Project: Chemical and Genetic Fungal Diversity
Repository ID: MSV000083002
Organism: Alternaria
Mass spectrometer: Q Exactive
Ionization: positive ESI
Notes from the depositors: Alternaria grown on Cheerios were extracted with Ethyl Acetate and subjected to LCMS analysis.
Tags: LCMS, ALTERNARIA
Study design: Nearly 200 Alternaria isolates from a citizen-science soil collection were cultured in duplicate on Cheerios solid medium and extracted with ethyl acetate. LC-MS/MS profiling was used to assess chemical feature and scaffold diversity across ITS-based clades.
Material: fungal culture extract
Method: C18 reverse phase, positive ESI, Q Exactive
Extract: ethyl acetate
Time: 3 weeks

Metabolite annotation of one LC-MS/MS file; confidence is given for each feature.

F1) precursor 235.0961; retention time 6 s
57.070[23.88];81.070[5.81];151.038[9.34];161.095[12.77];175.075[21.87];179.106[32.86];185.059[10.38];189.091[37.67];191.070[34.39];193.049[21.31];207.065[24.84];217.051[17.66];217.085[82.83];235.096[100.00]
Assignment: Likely formula C13H14O4 ([M+H]+, ion C13H15O4+). Estimated probability 0.81.
Peak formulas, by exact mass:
57.070 = C4H9+
81.070 = C6H9+
151.038 = C8H7O3+ (loss of C5H8O)
161.095 = C11H13O+ (loss of C2H2O3)
175.075 = C11H11O2+ (loss of C2H4O2)
179.106 = C11H15O2+ (loss of C2O2)
185.059 = C12H9O2+ (loss of CH6O2)
189.091 = C12H13O2+ (loss of CH2O2)
191.070 = C11H11O3+ (loss of C2H4O)
193.049 = C10H9O4+ (loss of C3H6)
207.065 = C11H11O4+ (loss of C2H4)
217.085 = C13H13O3+ (loss of H2O)
235.096 = precursor

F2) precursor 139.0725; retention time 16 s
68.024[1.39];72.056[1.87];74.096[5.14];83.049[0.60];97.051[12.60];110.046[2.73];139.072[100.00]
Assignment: Composition C4H7N6+; not identified further. Possibly formed in the source. Estimated probability 0.97.

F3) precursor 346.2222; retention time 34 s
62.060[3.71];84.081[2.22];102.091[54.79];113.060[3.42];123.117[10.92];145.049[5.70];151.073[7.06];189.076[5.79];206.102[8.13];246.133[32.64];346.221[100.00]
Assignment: Likely formula C17H31NO6 ([M+H]+, ion C17H32NO6+). Estimated probability 0.97.
Peak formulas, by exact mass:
62.060 = C2H8NO+
84.081 = C5H10N+
102.091 = C5H12NO+
113.060 = C6H9O2+
123.117 = C9H15+
145.049 = C6H9O4+
189.076 = C8H13O5+
206.102 = C8H16NO5+
246.133 = C11H20NO5+
346.221 = precursor
Ranked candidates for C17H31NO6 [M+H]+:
0.16 CC1(C)CC(O)CC(C)(C)N1CCOC(=O)CCC(=O)OCCO (in silico)
0.03 COC(=O)CC(OCCN1C(C)(C)CC(O)CC1(C)C)C(=O)OC
0.81 not listed

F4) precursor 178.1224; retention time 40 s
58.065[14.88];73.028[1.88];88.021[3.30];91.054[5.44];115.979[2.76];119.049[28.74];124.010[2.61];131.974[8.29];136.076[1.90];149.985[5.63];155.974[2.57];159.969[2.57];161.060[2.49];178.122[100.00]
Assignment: Composition C11H16NO+; not identified further. Estimated probability 0.99.
Peak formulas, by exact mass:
58.065 = C3H8N+
91.054 = C7H7+ (loss of C4H9NO)
119.049 = C8H7O+ (loss of C3H9N)
136.076 = C8H10NO+ (loss of C3H6)
178.122 = precursor
Ranked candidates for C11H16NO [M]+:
0.18 (2-formylphenyl)methyl-trimethylazanium, C[N+](C)(C)Cc1ccccc1C=O
0.05 trimethyl(phenacyl)azanium, C[N+](C)(C)CC(=O)c1ccccc1
0.05 (3-formylphenyl)methyl-trimethylazanium, C[N+](C)(C)Cc1cccc(C=O)c1
0.72 not listed

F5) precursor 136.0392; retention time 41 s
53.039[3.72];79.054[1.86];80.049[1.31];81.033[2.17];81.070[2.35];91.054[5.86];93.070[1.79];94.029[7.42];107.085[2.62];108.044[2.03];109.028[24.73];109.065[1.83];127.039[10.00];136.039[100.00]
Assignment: Composition C7H6NO2+; not identified further. Estimated probability 0.98.
Peak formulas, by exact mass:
53.039 = C4H5+ (loss of C3HNO2)
80.049 = C5H6N+ (loss of C2O2)
81.033 = C5H5O+ (loss of C2HNO)
94.029 = C5H4NO+ (loss of C2H2O)
108.044 = C6H6NO+ (loss of CO)
109.028 = C6H5O2+ (loss of HCN)
136.039 = precursor

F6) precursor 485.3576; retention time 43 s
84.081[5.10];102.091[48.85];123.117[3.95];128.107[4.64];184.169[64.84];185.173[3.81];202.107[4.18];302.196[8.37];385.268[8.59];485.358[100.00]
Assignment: Likely formula C26H48N2O6 ([M+H]+, ion C26H49N2O6+). Likely class: Piperidines. Estimated probability 0.98.
Peak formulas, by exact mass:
84.081 = C5H10N+
102.091 = C5H12NO+
123.117 = C9H15+
128.107 = C7H14NO+
184.169 = C11H22NO+
202.107 = C9H16NO4+
302.196 = C15H28NO5+
385.268 = C20H37N2O5+
485.358 = precursor
Ranked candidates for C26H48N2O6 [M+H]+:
0.49 CC1(C)CC(OC(=O)CCC(=O)OC2CC(C)(C)N(CCO)C(C)(C)C2)CC(C)(C)N1CCO
0.05 CCON1C(C)(C)CC(OC(=O)CCC(=O)OC2CC(C)(C)N(OCC)C(C)(C)C2)CC1(C)C
0.46 not listed

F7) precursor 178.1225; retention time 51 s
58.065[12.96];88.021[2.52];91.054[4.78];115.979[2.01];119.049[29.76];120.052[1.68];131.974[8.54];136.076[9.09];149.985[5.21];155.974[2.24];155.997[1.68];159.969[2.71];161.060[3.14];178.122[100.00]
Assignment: Composition C11H16NO+; not identified further. Estimated probability 0.99.
Peak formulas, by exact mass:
58.065 = C3H8N+
91.054 = C7H7+ (loss of C4H9NO)
119.049 = C8H7O+ (loss of C3H9N)
136.076 = C8H10NO+ (loss of C3H6)
178.122 = precursor
Ranked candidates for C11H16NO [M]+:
0.18 (2-formylphenyl)methyl-trimethylazanium, C[N+](C)(C)Cc1ccccc1C=O
0.05 trimethyl(phenacyl)azanium, C[N+](C)(C)CC(=O)c1ccccc1
0.05 (3-formylphenyl)methyl-trimethylazanium, C[N+](C)(C)Cc1cccc(C=O)c1
0.72 not listed

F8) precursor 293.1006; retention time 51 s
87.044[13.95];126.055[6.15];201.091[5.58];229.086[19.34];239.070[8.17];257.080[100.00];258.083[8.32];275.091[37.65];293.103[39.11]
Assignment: Formula C15H16O6, ion [M+H]+. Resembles Altenuene (COc1cc(O)c2c(c1)C1=CC(O)C(O)CC1(C)OC2=O) but not peak for peak; possibly an isomer. Class: Organoheterocyclic compounds / Benzopyrans.
Peak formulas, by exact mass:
201.091 = C13H13O2+ (loss of C2H4O4)
229.086 = C14H13O3+ (loss of CH2O2 + H2O)
239.070 = C15H11O3+ (loss of 3 H2O)
257.080 = C15H13O4+ (loss of 2 H2O)
275.091 = C15H15O5+ (loss of H2O)
293.103 = precursor

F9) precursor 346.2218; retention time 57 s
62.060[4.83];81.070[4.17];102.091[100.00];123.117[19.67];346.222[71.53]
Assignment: Composition C17H32NO6+; not identified further. Estimated probability 0.99.
Peak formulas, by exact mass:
62.060 = C2H8NO+
81.070 = C6H9+
102.091 = C5H12NO+
123.117 = C9H15+
346.222 = precursor

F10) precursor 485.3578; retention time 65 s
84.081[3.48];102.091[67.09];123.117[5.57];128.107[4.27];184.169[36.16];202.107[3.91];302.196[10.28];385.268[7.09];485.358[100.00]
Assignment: Likely formula C26H48N2O6 ([M+H]+, ion C26H49N2O6+). Likely class: Piperidines. Estimated probability 0.99.
Peak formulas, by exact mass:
84.081 = C5H10N+
102.091 = C5H12NO+
123.117 = C9H15+
128.107 = C7H14NO+
184.169 = C11H22NO+
202.107 = C9H16NO4+
302.196 = C15H28NO5+
385.268 = C20H37N2O5+
485.358 = precursor
Ranked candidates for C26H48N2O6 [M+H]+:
0.49 CC1(C)CC(OC(=O)CCC(=O)OC2CC(C)(C)N(CCO)C(C)(C)C2)CC(C)(C)N1CCO
0.05 CCON1C(C)(C)CC(OC(=O)CCC(=O)OC2CC(C)(C)N(OCC)C(C)(C)C2)CC1(C)C
0.46 not listed

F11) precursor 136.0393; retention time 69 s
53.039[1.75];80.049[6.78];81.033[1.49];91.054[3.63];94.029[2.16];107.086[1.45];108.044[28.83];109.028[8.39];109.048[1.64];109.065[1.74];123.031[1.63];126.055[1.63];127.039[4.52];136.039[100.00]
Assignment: Composition C7H6NO2+; not identified further. Estimated probability 0.98.
Peak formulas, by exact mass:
53.039 = C4H5+ (loss of C3HNO2)
80.049 = C5H6N+ (loss of C2O2)
81.033 = C5H5O+ (loss of C2HNO)
94.029 = C5H4NO+ (loss of C2H2O)
108.044 = C6H6NO+ (loss of CO)
109.028 = C6H5O2+ (loss of HCN)
136.039 = precursor

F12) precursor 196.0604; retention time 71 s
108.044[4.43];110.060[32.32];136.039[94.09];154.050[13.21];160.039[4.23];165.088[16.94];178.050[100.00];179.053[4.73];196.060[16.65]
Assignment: Composition C9H10NO4+; not identified further. Estimated probability 1.00.
Peak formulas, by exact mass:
108.044 = C6H6NO+ (loss of C3H4O3)
110.060 = C6H8NO+ (loss of C3H2O3)
136.039 = C7H6NO2+ (loss of C2H4O2)
154.050 = C7H8NO3+ (loss of C2H2O)
160.039 = C9H6NO2+ (loss of 2 H2O)
178.050 = C9H8NO3+ (loss of H2O)
196.060 = precursor

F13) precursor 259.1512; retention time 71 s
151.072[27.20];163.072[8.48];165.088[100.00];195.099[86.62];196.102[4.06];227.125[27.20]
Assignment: Likely formula C9H18N6O3 ([M+H]+, ion C9H19N6O3+). Likely class: Triazines. Estimated probability 0.97.
Peak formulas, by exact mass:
163.072 = C6H7N6+ (loss of C3H12O3)
165.088 = C6H9N6+ (loss of C3H10O3)
195.099 = C7H11N6O+ (loss of C2H8O2)
227.125 = C8H15N6O2+ (loss of CH4O)
Ranked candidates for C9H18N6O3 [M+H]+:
0.45 COCNc1nc(NCOC)nc(NCOC)n1
0.24 COCNc1nc(N)nc(N(COC)COC)n1
0.31 not listed

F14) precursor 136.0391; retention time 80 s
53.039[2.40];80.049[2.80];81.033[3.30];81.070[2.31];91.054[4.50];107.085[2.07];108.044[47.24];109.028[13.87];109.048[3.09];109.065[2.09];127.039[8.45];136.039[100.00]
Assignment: Composition C7H6NO2+; not identified further. Estimated probability 0.98.
Peak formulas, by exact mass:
53.039 = C4H5+ (loss of C3HNO2)
80.049 = C5H6N+ (loss of C2O2)
81.033 = C5H5O+ (loss of C2HNO)
108.044 = C6H6NO+ (loss of CO)
109.028 = C6H5O2+ (loss of HCN)
136.039 = precursor

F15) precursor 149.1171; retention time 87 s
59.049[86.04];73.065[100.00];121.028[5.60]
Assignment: Likely formula C7H16O3 ([M+H]+, ion C7H17O3+). Likely class: Organooxygen compounds. Estimated probability 0.82.
Peak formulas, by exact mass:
59.049 = C3H7O+ (loss of C4H10O2)
73.065 = C4H9O+ (loss of C3H8O2)

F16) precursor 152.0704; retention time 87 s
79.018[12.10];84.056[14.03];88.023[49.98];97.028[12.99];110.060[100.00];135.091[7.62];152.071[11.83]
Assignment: Likely formula C8H9NO2 ([M+H]+, ion C8H10NO2+). Estimated probability 0.94.
Peak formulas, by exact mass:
79.018 = C5H3O+ (loss of C3H7NO)
97.028 = C5H5O2+ (loss of C3H5N)
110.060 = C6H8NO+ (loss of C2H2O)
152.071 = precursor
Ranked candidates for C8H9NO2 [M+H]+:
0.43 Acetaminophen, CC(=O)Nc1ccc(O)cc1
0.12 3-Acetamidophenol, CC(=O)Nc1cccc(O)c1
0.45 not listed

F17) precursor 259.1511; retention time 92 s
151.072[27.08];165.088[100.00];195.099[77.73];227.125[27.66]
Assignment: Likely formula C9H18N6O3 ([M+H]+, ion C9H19N6O3+). Likely class: Triazines. Estimated probability 0.97.
Peak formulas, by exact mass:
165.088 = C6H9N6+ (loss of C3H10O3)
195.099 = C7H11N6O+ (loss of C2H8O2)
227.125 = C8H15N6O2+ (loss of CH4O)
Ranked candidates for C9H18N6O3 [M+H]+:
0.45 COCNc1nc(NCOC)nc(NCOC)n1
0.24 COCNc1nc(N)nc(N(COC)COC)n1
0.31 not listed

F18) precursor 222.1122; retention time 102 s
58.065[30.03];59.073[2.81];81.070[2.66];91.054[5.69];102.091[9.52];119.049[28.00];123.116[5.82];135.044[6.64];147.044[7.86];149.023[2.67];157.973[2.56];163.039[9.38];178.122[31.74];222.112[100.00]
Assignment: Composition C12H16NO3+; not identified further. Estimated probability 1.00.
Peak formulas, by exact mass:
58.065 = C3H8N+
81.070 = C6H9+
91.054 = C7H7+
102.091 = C5H12NO+
119.049 = C8H7O+
123.116 = C9H15+ (loss of C3HNO3)
135.044 = C8H7O2+ (loss of C4H9NO)
147.044 = C9H7O2+ (loss of C3H9NO)
149.023 = C8H5O3+ (loss of C4H11N)
163.039 = C9H7O3+ (loss of C3H9N)
178.122 = C11H16NO+ (loss of CO2)
222.112 = precursor
Ranked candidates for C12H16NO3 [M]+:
0.09 C[N+](C)(C)CC(=O)c1ccc(C(=O)O)cc1 (in silico)
0.07 C[N+](C)(C)C(C(=O)O)C(=O)c1ccccc1 (in silico)
0.84 not listed

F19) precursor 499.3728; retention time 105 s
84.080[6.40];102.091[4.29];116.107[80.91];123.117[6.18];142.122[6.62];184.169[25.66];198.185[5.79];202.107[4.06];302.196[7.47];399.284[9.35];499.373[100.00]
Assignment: Likely formula C27H50N2O6 ([M+H]+, ion C27H51N2O6+). Estimated probability 0.94.
Peak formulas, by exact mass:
84.080 = C5H10N+
102.091 = C5H12NO+
116.107 = C6H14NO+
123.117 = C9H15+
142.122 = C8H16NO+
184.169 = C11H22NO+
198.185 = C12H24NO+
202.107 = C9H16NO4+
302.196 = C15H28NO5+
399.284 = C21H39N2O5+
499.373 = precursor

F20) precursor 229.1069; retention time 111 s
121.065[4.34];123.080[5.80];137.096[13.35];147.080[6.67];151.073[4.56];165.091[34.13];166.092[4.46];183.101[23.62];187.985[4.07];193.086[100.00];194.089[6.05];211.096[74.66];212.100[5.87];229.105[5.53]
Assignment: Likely formula C11H16O5 ([M+H]+, ion C11H17O5+). Estimated probability 0.97.
Peak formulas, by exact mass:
121.065 = C8H9O+
123.080 = C8H11O+
137.096 = C9H13O+ (loss of C2H4O4)
147.080 = C10H11O+ (loss of CH6O4)
165.091 = C10H13O2+ (loss of CH2O2 + H2O)
183.101 = C10H15O3+ (loss of CH2O2)
193.086 = C11H13O3+ (loss of 2 H2O)
211.096 = C11H15O4+ (loss of H2O)
229.105 = precursor
